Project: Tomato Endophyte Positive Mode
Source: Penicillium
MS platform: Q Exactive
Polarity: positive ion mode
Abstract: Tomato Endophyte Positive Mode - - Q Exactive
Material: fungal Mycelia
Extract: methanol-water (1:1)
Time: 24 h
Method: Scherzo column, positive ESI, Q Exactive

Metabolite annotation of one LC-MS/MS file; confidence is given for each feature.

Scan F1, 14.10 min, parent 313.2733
dominant, above 50% of base peak at m/z 313.274 [C19H37O3+ precursor].
major, 15-50% at m/z 71.086 [C5H11+] 95.086 [C7H11+] 85.101 [C6H13+].
minor, 4-15% at m/z 81.070 [C6H9+] 109.101 [C8H13+] 83.086 [C6H11+] 97.101 [C7H13+] 257.248 [C16H33O2+ loss of C3H4O] 123.117 [C9H15+ loss of C10H22O3].
trace, below 4% at m/z 239.238 [C16H31O+ loss of C3H6O2] 89.060 103.075 [C5H11O2+] 137.133 [C10H17+ loss of C9H20O3] 111.117 [C8H15+] 117.091 93.070.
Call: Composition C19H37O3+; not identified further. Likely class: Glycerolipids. (p = 1.00)

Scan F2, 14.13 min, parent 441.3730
dominant, above 50% of base peak at m/z 423.364 [C30H47O+ loss of H2O] 109.101 [C8H13+] 95.086 [C7H11+] 133.101 [C10H13+] 81.070 [C6H9+] 111.081 [C7H11O+] 123.042.
major, 15-50% at m/z 123.117 [C9H15+] 185.133 [C14H17+] 119.086 [C9H11+] 93.070 [C7H9+] 121.102 [C9H13+] 107.085 [C8H11+] 125.096 [C8H13O+] 147.117 [C11H15+] 105.070 [C8H9+] 405.354 83.086 [C6H11+].
Call: Composition C30H49O2+; not identified further. Likely class: Steroids and steroid derivatives. (p = 1.00)

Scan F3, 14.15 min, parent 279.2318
dominant, above 50% of base peak at m/z 279.232 [C18H31O2+ precursor] 81.070 [C6H9+ loss of C12H22O2] 95.086 [C7H11+ loss of C11H20O2] 109.101 [C8H13+ loss of C10H18O2].
major, 15-50% at m/z 219.058 93.070 [C7H9+ loss of C11H22O2] 123.117 [C9H15+ loss of C9H16O2] 107.086 [C8H11+ loss of C10H20O2] 121.101 [C9H13+ loss of C9H18O2] 147.117 [C11H15+ loss of C7H16O2] 71.086 [C5H11+] 99.081 [C6H11O+ loss of C12H20O] 234.113 119.086 [C9H11+ loss of C9H20O2] 83.086 [C6H11+ loss of C12H20O2] 261.221 [C18H29O+ loss of H2O] 105.070 [C8H9+ loss of C10H22O2] 123.081 [C8H11O+ loss of C10H20O].
Call: Composition C18H31O2+; not identified further. (p = 1.00)

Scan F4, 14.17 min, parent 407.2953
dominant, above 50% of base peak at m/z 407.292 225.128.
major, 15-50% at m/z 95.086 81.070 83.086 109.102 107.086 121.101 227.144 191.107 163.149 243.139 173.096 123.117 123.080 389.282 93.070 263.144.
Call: No confident match or formula.

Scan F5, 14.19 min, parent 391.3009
dominant, above 50% of base peak at m/z 391.300 [C28H39O+ precursor].
major, 15-50% at m/z 183.117 [C14H15+] 211.149 [C16H19+ loss of C12H20O] 83.086 [C6H11+] 81.070 [C6H9+] 95.086 [C7H11+] 107.086 [C8H11+] 247.149 [C19H19+ loss of C9H20O] 109.101 [C8H13+] 157.102 [C12H13+].
minor, 4-15% at m/z 163.148 [C12H19+] 373.291 [C28H37+ loss of H2O] 249.164 [C19H21+ loss of C9H18O] 221.133 [C17H17+ loss of C11H22O] 89.060 149.024 135.117 [C10H15+] 195.118.
Call: Composition C28H39O+; not identified further. (p = 0.92)

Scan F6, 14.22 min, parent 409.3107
dominant, above 50% of base peak at m/z 409.311 [C28H41O2+ precursor] 285.185 [C19H25O2+ loss of C9H16].
minor, 4-15% at m/z 81.070 [C6H9+] 83.086 [C6H11+] 163.148 [C12H19+] 267.174 [C19H23O+ loss of C9H18O] 107.086 [C8H11+] 284.177 [C19H24O2+•] 227.143 [C16H19O+ loss of C12H22O] 93.070 [C7H9+] 187.112 [C13H15O+] 391.300 [C28H39O+ loss of H2O] 95.086 [C7H11+] 121.101 [C9H13+] 245.154 [C16H21O2+ loss of C12H20] 225.128 [C16H17O+ loss of C12H24O] 173.096 [C12H13O+] 339.232 [C23H31O2+ loss of C5H10].
Call: Composition C28H41O2+; not identified further. (p = 0.99)

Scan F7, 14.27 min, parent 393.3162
dominant, above 50% of base peak at m/z 83.086 [C6H11+] 393.315 [C28H41O+ precursor] 81.070 [C6H9+] 251.180 [C19H23+ loss of C9H18O].
major, 15-50% at m/z 269.190 [C19H25O+ loss of C9H16] 157.101 [C12H13+] 125.133 [C9H17+] 109.101 [C8H13+] 375.305 [C28H39+ loss of H2O] 95.086 [C7H11+] 183.117 [C14H15+] 195.117 [C15H15+ loss of C13H26O] 267.175 [C19H23O+ loss of C9H18] 197.133 [C15H17+ loss of C13H24O] 107.086 [C8H11+] 145.102 [C11H13+] 93.070 [C7H9+] 185.133 [C14H17+].
Call: Composition C28H41O+; not identified further. Likely class: Steroids and steroid derivatives. (p = 0.91)

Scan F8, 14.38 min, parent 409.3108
dominant, above 50% of base peak at m/z 409.310 [C28H41O2+ precursor] 285.185 [C19H25O2+ loss of C9H16].
major, 15-50% at m/z 81.070 [C6H9+].
minor, 4-15% at m/z 163.149 [C12H19+] 267.174 [C19H23O+ loss of C9H18O] 107.086 [C8H11+] 227.144 [C16H19O+ loss of C12H22O] 83.086 [C6H11+] 284.177 [C19H24O2+•] 95.086 [C7H11+] 187.112 [C13H15O+] 93.070 [C7H9+] 391.299 [C28H39O+ loss of H2O] 251.144 [C18H19O+ loss of C10H22O] 173.096 [C12H13O+] 121.101 [C9H13+] 225.128 [C16H17O+ loss of C12H24O] 339.233 [C23H31O2+ loss of C5H10].
Call: Composition C28H41O2+; not identified further. (p = 0.99)

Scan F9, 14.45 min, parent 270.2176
dominant, above 50% of base peak at m/z 225.160 [C12H21N2O2+ loss of C2H7N] 270.218 [C14H28N3O2+ precursor].
major, 15-50% at m/z 168.102 [C9H14NO2+ loss of C5H14N2].
minor, 4-15% at m/z 207.150 [C12H19N2O+ loss of C2H9NO] 98.060 [C5H8NO+ loss of C9H20N2O] 140.107 [C8H14NO+ loss of C6H14N2O] 126.091 [C7H12NO+ loss of C7H16N2O].
Call: C14H28N3O2+; most likely C14H27N3O2 as [M+H]+. No structure assigned. (p = 0.90)

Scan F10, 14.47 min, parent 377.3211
dominant, above 50% of base peak at m/z 377.321 [C28H41+ precursor].
major, 15-50% at m/z 81.070 [C6H9+] 157.102 [C12H13+] 83.086 [C6H11+] 251.180 [C19H23+ loss of C9H18] 183.117 [C14H15+ loss of C14H26] 159.117 [C12H15+] 252.188 [C19H24+•] 95.086 [C7H11+].
minor, 4-15% at m/z 197.133 [C15H17+ loss of C13H24] 293.228 [C22H29+ loss of C6H12] 109.102 [C8H13+] 211.148 [C16H19+ loss of C12H22] 253.194 [C19H25+ loss of C9H16] 125.132 [C9H17+] 237.165 [C18H21+ loss of C10H20] 121.101 [C9H13+] 213.163.
Call: Composition C28H41+; not identified further. Likely class: Steroids and steroid derivatives. (p = 0.94).
Possible structures (probability): CC(C)C(C)C=CC(C)C1CCC2C3=CC=C4C=CCCC4(C)C3=CCC21C as [M+H]+: 10%; 1alpha-hydroxyvitamin D2, C=C1C(=CC=C2CCCC3(C)C2CCC3C(C)C=CC(C)C(C)C)CC(O)CC1O as [M+H-2H2O]+: 3%; not listed: 87%

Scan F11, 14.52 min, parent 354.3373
dominant, above 50% of base peak at m/z 97.101 [C7H13+] 83.086 [C6H11+] 95.086 [C7H11+] 81.070 [C6H9+].
major, 15-50% at m/z 109.101 [C8H13+] 111.117 [C8H15+] 71.086 [C5H11+] 103.075 [C5H11O2+] 319.301 [C22H39O+ loss of H2O + NH3] 121.101 [C9H13+] 123.117 [C9H15+] 93.070 [C7H9+] 107.086 [C8H11+] 149.133 [C11H17+] 85.101 [C6H13+] 189.164 [C14H21+ loss of C8H23NO2] 133.101 [C10H13+].
minor, 4-15% at m/z 301.290 [C22H37+ loss of 2 H2O + NH3].
Call: Composition C22H44NO2+; not identified further. (p = 0.96)

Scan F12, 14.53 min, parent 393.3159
dominant, above 50% of base peak at m/z 393.315 [C28H41O+ precursor].
major, 15-50% at m/z 375.305 [C28H39+ loss of H2O] 157.102 [C12H13+] 249.165 [C19H21+ loss of C9H20O] 95.085 [C7H11+] 251.180 [C19H23+ loss of C9H18O] 81.070 [C6H9+] 221.132 [C17H17+ loss of C11H24O] 109.101 [C8H13+] 213.164 [C16H21+ loss of C12H20O] 83.086 [C6H11+].
minor, 4-15% at m/z 267.175 [C19H23O+ loss of C9H18] 107.086 [C8H11+] 105.070 [C8H9+] 209.132 291.211 [C22H27+ loss of C6H14O] 123.117 [C9H15+] 305.228 [C23H29+ loss of C5H12O].
Call: Composition C28H41O+; not identified further. (p = 0.99)

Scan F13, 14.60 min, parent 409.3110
dominant, above 50% of base peak at m/z 409.310 [C28H41O2+ precursor] 392.309 [C28H40O+•].
major, 15-50% at m/z 81.070 [C6H9+] 83.086 [C6H11+].
minor, 4-15% at m/z 169.102 [C13H13+] 197.133 [C15H17+] 107.086 [C8H11+] 145.102 [C11H13+] 283.169 [C19H23O2+ loss of C9H18] 267.174 [C19H23O+ loss of C9H18O] 105.070 [C8H9+] 161.133 [C12H17+] 135.117 [C10H15+] 183.117 [C14H15+] 109.101 [C8H13+] 95.086 [C7H11+] 121.102 [C9H13+] 235.149 [C18H19+ loss of C10H22O2].
Call: Composition C28H41O2+; not identified further. (p = 0.94)

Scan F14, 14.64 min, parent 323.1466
dominant, above 50% of base peak at m/z 323.147 [C15H24NaO6+ precursor].
minor, 4-15% at m/z 265.105 [C12H18NaO5+ loss of C3H6O] 235.130 [C12H20NaO3+ loss of C3H4O3] 123.041 [C5H8NaO2+] 82.060 99.045 [C5H7O2+].
Call: Composition C15H24NaO6+; not identified further. (p = 0.90)

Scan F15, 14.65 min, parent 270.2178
dominant, above 50% of base peak at m/z 225.160 [C12H21N2O2+ loss of C2H7N] 270.218 [C14H28N3O2+ precursor].
major, 15-50% at m/z 168.102 [C9H14NO2+ loss of C5H14N2] 207.150 [C12H19N2O+ loss of C2H9NO].
minor, 4-15% at m/z 98.060 [C5H8NO+ loss of C9H20N2O] 140.107 [C8H14NO+ loss of C6H14N2O] 126.091 [C7H12NO+ loss of C7H16N2O].
trace, below 4% at m/z 167.118.
Call: C14H28N3O2+; most likely C14H27N3O2 as [M+H]+. No structure assigned. (p = 0.90)

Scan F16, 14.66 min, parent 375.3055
dominant, above 50% of base peak at m/z 375.306 [C28H39+ precursor].
major, 15-50% at m/z 249.164 [C19H21+ loss of C9H18] 250.172 [C19H22+•].
minor, 4-15% at m/z 81.070 [C6H9+] 235.149 [C18H19+ loss of C10H20] 83.086 [C6H11+] 123.117 [C9H15+].
trace, below 4% at m/z 223.149 [C17H19+ loss of C11H20] 209.133 [C16H17+ loss of C12H22] 157.102 [C12H13+] 195.118 [C15H15+ loss of C13H24] 109.101 [C8H13+] 169.101 [C13H13+] 333.257 [C25H33+ loss of C3H6] 272.902 95.085 [C7H11+] 159.148.
Call: Composition C28H39+; not identified further. (p = 0.95)

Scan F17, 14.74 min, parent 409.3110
dominant, above 50% of base peak at m/z 392.308 [C28H40O+•].
major, 15-50% at m/z 409.307 [C28H41O2+ precursor].
minor, 4-15% at m/z 169.102 [C13H13+] 197.133 [C15H17+] 83.086 [C6H11+] 235.148 [C18H19+ loss of C10H22O2] 391.299 [C28H39O+ loss of H2O] 81.070 [C6H9+] 161.133 [C12H17+] 95.086 [C7H11+] 377.281 253.159 [C18H21O+ loss of C10H20O] 195.117 [C15H15+] 93.070 [C7H9+] 233.132 157.102 [C12H13+].
trace, below 4% at m/z 359.275 107.085.
Call: C28H41O2+; most likely C28H40O2 as [M+H]+. No structure assigned. (p = 0.77).
Possible structures for C28H40O2 [M+H]+ (probability): Tricholimbrin C, Cc1c2c(cc3c1CCC1(C)C3C(=O)CC1C(C)C=CC(C)C(C)C)CCC(O)C2: 19%; gymnasterone C, CC(C)C(C)C=CC(C)C1CC(=O)C2=C3C=CC4=CC(O)CCC4(C)C3CCC21C: 13%; not listed: 68%

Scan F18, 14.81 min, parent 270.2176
dominant, above 50% of base peak at m/z 225.160 [C12H21N2O2+ loss of C2H7N] 270.218 [C14H28N3O2+ precursor].
major, 15-50% at m/z 168.102 [C9H14NO2+ loss of C5H14N2] 207.149 [C12H19N2O+ loss of C2H9NO].
minor, 4-15% at m/z 98.060 [C5H8NO+ loss of C9H20N2O] 126.092 [C7H12NO+ loss of C7H16N2O] 140.107 [C8H14NO+ loss of C6H14N2O] 167.118 [C9H15N2O+ loss of C5H13NO].
Call: C14H28N3O2+; most likely C14H27N3O2 as [M+H]+. No structure assigned. (p = 0.90)

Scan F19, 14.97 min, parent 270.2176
dominant, above 50% of base peak at m/z 225.160 [C12H21N2O2+ loss of C2H7N] 270.218 [C14H28N3O2+ precursor].
major, 15-50% at m/z 168.102 [C9H14NO2+ loss of C5H14N2] 207.150 [C12H19N2O+ loss of C2H9NO].
minor, 4-15% at m/z 140.107 [C8H14NO+ loss of C6H14N2O] 126.092 [C7H12NO+ loss of C7H16N2O] 98.060 [C5H8NO+ loss of C9H20N2O] 167.118 [C9H15N2O+ loss of C5H13NO].
Call: C14H28N3O2+; most likely C14H27N3O2 as [M+H]+. No structure assigned. (p = 0.90)

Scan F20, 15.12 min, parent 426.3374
dominant, above 50% of base peak at m/z 426.337 [C28H44NO2+ precursor].
major, 15-50% at m/z 409.334 [C28H43NO+•].
minor, 4-15% at m/z 284.201 [C19H26NO+ loss of C9H18O] 238.159 [C17H20N+ loss of C11H24O2] 366.281 [C25H36NO+ loss of C3H8O] 376.301 [C27H38N+ loss of CH6O2] 256.170 [C17H22NO+ loss of C11H22O] 394.314 283.193 [C19H25NO+•] 244.170 [C16H22NO+ loss of C12H22O].
trace, below 4% at m/z 95.086 [C7H11+] 408.325 [C28H42NO+ loss of H2O] 250.160 266.191 [C19H24N+ loss of C9H20O2] 242.155 [C16H20NO+ loss of C12H24O] 204.998 365.308 [C26H39N+•] 92.020.
Call: Composition C28H44NO2+; not identified further. (p = 0.96)

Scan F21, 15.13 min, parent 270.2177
dominant, above 50% of base peak at m/z 270.218 [C14H28N3O2+ precursor] 225.160 [C12H21N2O2+ loss of C2H7N].
major, 15-50% at m/z 168.103 [C9H14NO2+ loss of C5H14N2].
minor, 4-15% at m/z 207.149 [C12H19N2O+ loss of C2H9NO] 126.092 [C7H12NO+ loss of C7H16N2O] 140.107 [C8H14NO+ loss of C6H14N2O] 98.060 [C5H8NO+ loss of C9H20N2O].
trace, below 4% at m/z 167.118 [C9H15N2O+ loss of C5H13NO] 225.138.
Call: C14H28N3O2+; most likely C14H27N3O2 as [M+H]+. No structure assigned. (p = 0.90)

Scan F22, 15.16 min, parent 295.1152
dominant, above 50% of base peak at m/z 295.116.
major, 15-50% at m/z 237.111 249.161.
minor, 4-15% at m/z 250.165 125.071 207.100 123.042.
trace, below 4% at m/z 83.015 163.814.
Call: No confident match or formula.

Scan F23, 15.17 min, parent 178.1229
dominant, above 50% of base peak at m/z 178.123 [C11H16NO+ precursor] 119.049 [C8H7O+ loss of C3H9N] 91.054 [C7H7+ loss of C4H9NO].
Call: Composition C11H16NO+; not identified further. (p = 1.00).
Possible structures for C11H16NO [M]+ (probability): trimethyl(phenacyl)azanium, C[N+](C)(C)CC(=O)c1ccccc1: 28%; (2-formylphenyl)methyl-trimethylazanium, C[N+](C)(C)Cc1ccccc1C=O: 18%; [(E)-2-(4-hydroxyphenyl)ethenyl]-trimethylazanium, C[N+](C)(C)C=Cc1ccc(O)cc1: 13%; trimethyl-(4-methylbenzoyl)azanium, Cc1ccc(C(=O)[N+](C)(C)C)cc1: 5%; not listed: 36%

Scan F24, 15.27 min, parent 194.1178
dominant, above 50% of base peak at m/z 194.118 [C11H16NO2+ precursor] 135.044 [C8H7O2+ loss of C3H9N].
minor, 4-15% at m/z 107.049 [C7H7O+ loss of C4H9NO].
Call: Composition C11H16NO2+; not identified further. (p = 1.00)

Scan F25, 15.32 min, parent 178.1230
dominant, above 50% of base peak at m/z 178.123 [C11H16NO+ precursor] 119.049 [C8H7O+ loss of C3H9N].
major, 15-50% at m/z 91.054 [C7H7+ loss of C4H9NO].
Call: Composition C11H16NO+; not identified further. (p = 1.00).
Possible structures for C11H16NO [M]+ (probability): trimethyl(phenacyl)azanium, C[N+](C)(C)CC(=O)c1ccccc1: 28%; (2-formylphenyl)methyl-trimethylazanium, C[N+](C)(C)Cc1ccccc1C=O: 18%; [(E)-2-(4-hydroxyphenyl)ethenyl]-trimethylazanium, C[N+](C)(C)C=Cc1ccc(O)cc1: 13%; trimethyl-(4-methylbenzoyl)azanium, Cc1ccc(C(=O)[N+](C)(C)C)cc1: 5%; not listed: 36%

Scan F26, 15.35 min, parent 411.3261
dominant, above 50% of base peak at m/z 173.097 [C12H13O+] 191.107 [C12H15O2+].
major, 15-50% at m/z 411.325 [C28H43O2+ precursor] 393.316 [C28H41O+ loss of H2O] 175.112 [C12H15O+].
minor, 4-15% at m/z 145.101 [C11H13+] 83.086 [C6H11+] 213.128 [C15H17O+ loss of C13H26O] 95.086 [C7H11+] 215.143 [C15H19O+ loss of C13H24O] 81.070 [C6H9+] 147.081 [C10H11O+] 187.112 [C13H15O+] 109.101 [C8H13+] 158.073.
Call: Composition C28H43O2+; not identified further. Likely class: Steroids and steroid derivatives. (p = 1.00)

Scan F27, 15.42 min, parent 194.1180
dominant, above 50% of base peak at m/z 135.044 [C8H7O2+ loss of C3H9N] 194.118 [C11H16NO2+ precursor].
minor, 4-15% at m/z 107.049 [C7H7O+ loss of C4H9NO].
Call: Composition C11H16NO2+; not identified further. (p = 0.99)

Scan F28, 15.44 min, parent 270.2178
dominant, above 50% of base peak at m/z 225.160 [C12H21N2O2+ loss of C2H7N] 270.218 [C14H28N3O2+ precursor].
major, 15-50% at m/z 168.103 [C9H14NO2+ loss of C5H14N2] 207.150 [C12H19N2O+ loss of C2H9NO].
minor, 4-15% at m/z 98.060 [C5H8NO+ loss of C9H20N2O] 140.107 [C8H14NO+ loss of C6H14N2O] 126.091 [C7H12NO+ loss of C7H16N2O] 225.181.
trace, below 4% at m/z 167.118 179.119.
Call: C14H28N3O2+; most likely C14H27N3O2 as [M+H]+. No structure assigned. (p = 0.90)

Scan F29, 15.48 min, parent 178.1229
dominant, above 50% of base peak at m/z 178.123 [C11H16NO+ precursor] 119.049 [C8H7O+ loss of C3H9N].
major, 15-50% at m/z 91.054 [C7H7+ loss of C4H9NO].
Call: Composition C11H16NO+; not identified further. (p = 1.00).
Possible structures for C11H16NO [M]+ (probability): trimethyl(phenacyl)azanium, C[N+](C)(C)CC(=O)c1ccccc1: 28%; (2-formylphenyl)methyl-trimethylazanium, C[N+](C)(C)Cc1ccccc1C=O: 18%; [(E)-2-(4-hydroxyphenyl)ethenyl]-trimethylazanium, C[N+](C)(C)C=Cc1ccc(O)cc1: 13%; trimethyl-(4-methylbenzoyl)azanium, Cc1ccc(C(=O)[N+](C)(C)C)cc1: 5%; not listed: 36%
